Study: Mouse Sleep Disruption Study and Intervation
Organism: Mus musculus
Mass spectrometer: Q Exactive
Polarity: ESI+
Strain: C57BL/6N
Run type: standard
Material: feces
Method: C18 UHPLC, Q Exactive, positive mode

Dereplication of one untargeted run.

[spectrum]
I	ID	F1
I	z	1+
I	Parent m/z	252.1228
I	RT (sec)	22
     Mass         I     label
 252.1231       100 C13H18NO4+ precursor
 235.1161         6
 234.1127        39 C13H16NO3+ loss of H2O
 232.9297         2
 220.0974         4 C12H14NO3+ loss of CH4O
 200.9183         1
 193.1070         1
 192.1019        15 C11H14NO2+ loss of C2H4O2
 176.1074         2 C11H14NO+ loss of C2H4O3
 174.0919         1
 164.1073        13 C10H14NO+ loss of C3H4O3
 163.0994         1
 104.1072         7 C5H14NO+
 103.0389         1
  84.9599         1
  59.0496         1
  57.0704         1
Result: Likely formula C13H17NO4 ([M+H]+, ion C13H18NO4+). (p = 0.95).
Structure candidates for C13H17NO4 [M+H]+, most likely first: methyl 2-hydroxy-2-(3-morpholin-4-ylphenyl)acetate, COC(=O)C(O)c1cccc(N2CCOCC2)c1 0.05; methyl 2-hydroxy-2-(2-morpholin-4-ylphenyl)acetate, COC(=O)C(O)c1ccccc1N1CCOCC1 0.05; something else 0.90

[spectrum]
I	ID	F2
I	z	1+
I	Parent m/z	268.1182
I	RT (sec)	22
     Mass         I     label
 268.1182        93 C13H18NO5+ precursor
 250.1078        25 C13H16NO4+ loss of H2O
 249.0527        10
 224.1283        22 C12H18NO3+ loss of CO2
 222.1136         6 C12H16NO3+ loss of CH2O2
 208.0970        15 C11H14NO3+ loss of C2H4O2
 192.1021        48 C11H14NO2+ loss of C2H4O3
 190.0862        13 C11H12NO2+ loss of C2H6O3
 165.1108        14
 164.1073       100 C10H14NO+
 163.0992         5
 136.0618        11
 133.0862        14 C6H13O3+
 124.0484        15
 110.0714        36
  95.0857         5  C7H11+
  89.0599        24 C4H9O2+
  73.0288        31 C3H5O2+
Result: Likely formula C13H17NO5 ([M+H]+, ion C13H18NO5+). (p = 0.93)

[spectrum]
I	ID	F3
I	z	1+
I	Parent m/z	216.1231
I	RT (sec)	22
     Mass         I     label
 216.1233       100 C10H18NO4+ precursor
 199.1159         6
 198.1126        45 C10H16NO3+ loss of H2O
 183.1211         3
 173.0813         8 C8H13O4+ loss of C2H5N
 170.1177         9 C9H16NO2+ loss of CH2O2
 157.1055         4
 156.1022        40 C8H14NO2+ loss of C2H4O2
 155.0703         9 C8H11O3+ loss of C2H7NO
 130.0863        16 C6H12NO2+ loss of C4H6O2
 128.0706         4 C6H10NO2+ loss of C4H8O2
 116.0708         5 C5H10NO2+
 111.0442         7 C6H7O2+
 101.0597         5 C5H9O2+
  87.0442        22 C4H7O2+
  84.9597         3
  72.0812         8 C4H10N+
  70.0655        18  C4H8N+
Result: Likely formula C10H17NO4 ([M+H]+, ion C10H18NO4+). (p = 0.92)
